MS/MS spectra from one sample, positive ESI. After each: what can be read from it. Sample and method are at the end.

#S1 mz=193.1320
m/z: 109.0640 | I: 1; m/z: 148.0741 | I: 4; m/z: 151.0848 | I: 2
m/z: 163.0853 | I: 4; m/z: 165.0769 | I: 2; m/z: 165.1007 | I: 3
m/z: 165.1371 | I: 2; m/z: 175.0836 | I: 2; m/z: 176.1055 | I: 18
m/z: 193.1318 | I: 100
Composition C11H17N2O+; not identified further. Retention 1.7 min.
Peak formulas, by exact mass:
193.1318 = C11H17N2O+ (precursor)
176.1055 = C11H14NO+ (loss of NH3)
165.1371 = C10H17N2+ (loss of CO)
165.1007 = C9H13N2O+ (loss of C2H4)
163.0853 = C9H11N2O+ (loss of C2H6)
151.0848 = C8H11N2O+ (loss of C3H6)
148.0741 = C9H10NO+ (loss of C2H7N)
109.0640 = C7H9O+ (loss of C4H8N2)

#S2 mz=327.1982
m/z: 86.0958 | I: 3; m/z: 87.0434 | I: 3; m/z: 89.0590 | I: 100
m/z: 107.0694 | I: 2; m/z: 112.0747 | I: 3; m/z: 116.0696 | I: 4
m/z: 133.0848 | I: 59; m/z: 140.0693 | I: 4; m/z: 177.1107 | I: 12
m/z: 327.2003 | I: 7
[M+H]+ of C14H30O8: heptaethylene glycol, OCCOCCOCCOCCOCCOCCOCCO. Likely class: Organooxygen compounds. Retention 1.8 min.
Chance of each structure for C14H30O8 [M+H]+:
heptaethylene glycol, OCCOCCOCCOCCOCCOCCOCCO 0.93
other 0.07
Peak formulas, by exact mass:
327.2003 = C14H31O8+ (precursor)
177.1107 = C8H17O4+ from *CCOCCOCCOCCO
133.0848 = C6H13O3+ from *CCOCCOCCO
89.0590 = C4H9O2+ from *CCOCCO

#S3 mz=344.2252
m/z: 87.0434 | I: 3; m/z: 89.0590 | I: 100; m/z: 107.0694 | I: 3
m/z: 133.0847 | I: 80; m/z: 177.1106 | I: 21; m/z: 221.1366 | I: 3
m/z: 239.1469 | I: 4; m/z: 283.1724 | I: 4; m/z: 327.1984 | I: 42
[M+NH4]+ of C14H30O8: heptaethylene glycol, OCCOCCOCCOCCOCCOCCOCCO. Likely class: Organooxygen compounds. Retention 1.8 min.
Chance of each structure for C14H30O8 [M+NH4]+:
heptaethylene glycol, OCCOCCOCCOCCOCCOCCOCCO 0.96
other 0.04
Peak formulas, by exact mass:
327.1984 = C14H31O8+ (loss of NH3)
283.1724 = C12H27O7+ from *OCCOCCOCCOCCOCCOCCO
239.1469 = C10H23O6+ from *OCCOCCOCCOCCOCCO
177.1106 = C8H17O4+ from *CCOCCOCCOCCO
133.0847 = C6H13O3+ from *CCOCCOCCO
89.0590 = C4H9O2+ from *CCOCCO

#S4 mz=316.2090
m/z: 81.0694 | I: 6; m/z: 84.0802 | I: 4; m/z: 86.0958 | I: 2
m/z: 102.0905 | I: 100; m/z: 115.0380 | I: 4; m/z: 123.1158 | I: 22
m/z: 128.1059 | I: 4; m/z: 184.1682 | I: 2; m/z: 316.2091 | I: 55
C16H30NO5+; most likely C16H29NO5 as [M+H]+. No structure assigned. Retention 1.8 min.
Chance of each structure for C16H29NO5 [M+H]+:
COC(=O)CCC(=O)OCCN1C(C)(C)CC(O)CC1(C)C 0.11
CC1(C)CC(OC(=O)CCCC(=O)O)CC(C)(C)N1CCO (in silico) 0.03
COC(=O)CCC(=O)OC1CC(C)(C)N(CCO)C(C)(C)C1 (in silico) 0.03
other 0.83
Peak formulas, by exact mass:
316.2091 = C16H30NO5+ (precursor)
128.1059 = C7H14NO+
123.1158 = C9H15+
102.0905 = C5H12NO+
84.0802 = C5H10N+
81.0694 = C6H9+

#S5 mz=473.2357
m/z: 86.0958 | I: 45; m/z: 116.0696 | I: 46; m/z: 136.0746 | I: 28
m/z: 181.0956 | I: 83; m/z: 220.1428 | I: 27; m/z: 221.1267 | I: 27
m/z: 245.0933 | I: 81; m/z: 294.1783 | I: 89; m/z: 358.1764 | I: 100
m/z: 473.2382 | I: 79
C21H37N4O6S+; most likely C21H36N4O6S as [M+H]+. No structure assigned. Likely class: Polypeptides. Retention 1.8 min.
Chance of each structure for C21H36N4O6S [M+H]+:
CC(C)CC(NC(=O)C1CCCN1C(=O)C(N)CCS(C)=O)C(=O)N1CCCC1C(=O)O (in silico) 0.15
CCC(C)C(NC(=O)C1CCCN1C(=O)C(N)CCS(C)=O)C(=O)N1CCCC1C(=O)O (in silico) 0.05
other 0.80
Peak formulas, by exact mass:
473.2382 = C21H37N4O6S+ (precursor)
358.1764 = C16H28N3O4S+
294.1783 = C15H24N3O3+
221.1267 = C12H17N2O2+
220.1428 = C12H18N3O+
181.0956 = C9H13N2O2+
136.0746 = C8H10NO+
116.0696 = C5H10NO2+
86.0958 = C5H12N+

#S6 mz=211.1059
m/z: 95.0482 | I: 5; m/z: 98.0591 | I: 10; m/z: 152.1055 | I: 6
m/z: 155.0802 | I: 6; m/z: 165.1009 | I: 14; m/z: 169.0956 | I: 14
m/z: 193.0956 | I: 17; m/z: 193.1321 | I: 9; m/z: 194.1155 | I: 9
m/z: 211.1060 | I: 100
Composition C10H15N2O3+; not identified further. Retention 1.8 min.
Peak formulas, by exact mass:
211.1060 = C10H15N2O3+ (precursor)
193.0956 = C10H13N2O2+ (loss of H2O)
169.0956 = C8H13N2O2+ (loss of C2H2O)
165.1009 = C9H13N2O+ (loss of CH2O2)
155.0802 = C7H11N2O2+ (loss of C3H4O)
152.1055 = C9H14NO+ (loss of CHNO2)
98.0591 = C5H8NO+
95.0482 = C6H7O+

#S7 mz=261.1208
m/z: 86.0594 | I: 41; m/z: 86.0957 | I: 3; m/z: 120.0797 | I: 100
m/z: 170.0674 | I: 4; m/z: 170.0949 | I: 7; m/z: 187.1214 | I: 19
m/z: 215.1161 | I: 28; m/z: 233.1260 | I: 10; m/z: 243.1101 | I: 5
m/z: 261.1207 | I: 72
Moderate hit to cyclo(-L-Phe-D-6-Hyp), O=C1C(Cc2ccccc2)NC(=O)C2(O)CCCN12; C14H16N2O3 as [M+H]+. The formula is firmer than the structure. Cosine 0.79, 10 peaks. Retention 1.8 min.
Peak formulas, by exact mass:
261.1207 = C14H17N2O3+ (precursor)
215.1161 = C13H15N2O+ (loss of CH2O2)
187.1214 = C12H15N2+ (loss of C2H2O3)
170.0949 = C12H12N+ (loss of C2H5NO3)
120.0797 = C8H10N+
86.0594 = C4H8NO+

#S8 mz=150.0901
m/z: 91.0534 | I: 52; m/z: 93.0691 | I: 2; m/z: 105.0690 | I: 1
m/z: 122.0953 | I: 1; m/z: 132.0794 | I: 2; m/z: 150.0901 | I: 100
Composition C9H12NO+; not identified further. Retention 1.9 min.
Peak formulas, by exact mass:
150.0901 = C9H12NO+ (precursor)
91.0534 = C7H7+ (loss of C2H5NO)

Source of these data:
Organism: Homo sapiens
Instrument: Q Exactive
Preparation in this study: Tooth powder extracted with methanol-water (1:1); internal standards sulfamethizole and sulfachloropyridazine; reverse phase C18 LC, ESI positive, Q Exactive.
Material: tooth powder
Method: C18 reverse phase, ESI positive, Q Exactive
Clinical group: no disease reported
Extract: methanol-water (1:1)
Study: phase2 1000 teeth
Repository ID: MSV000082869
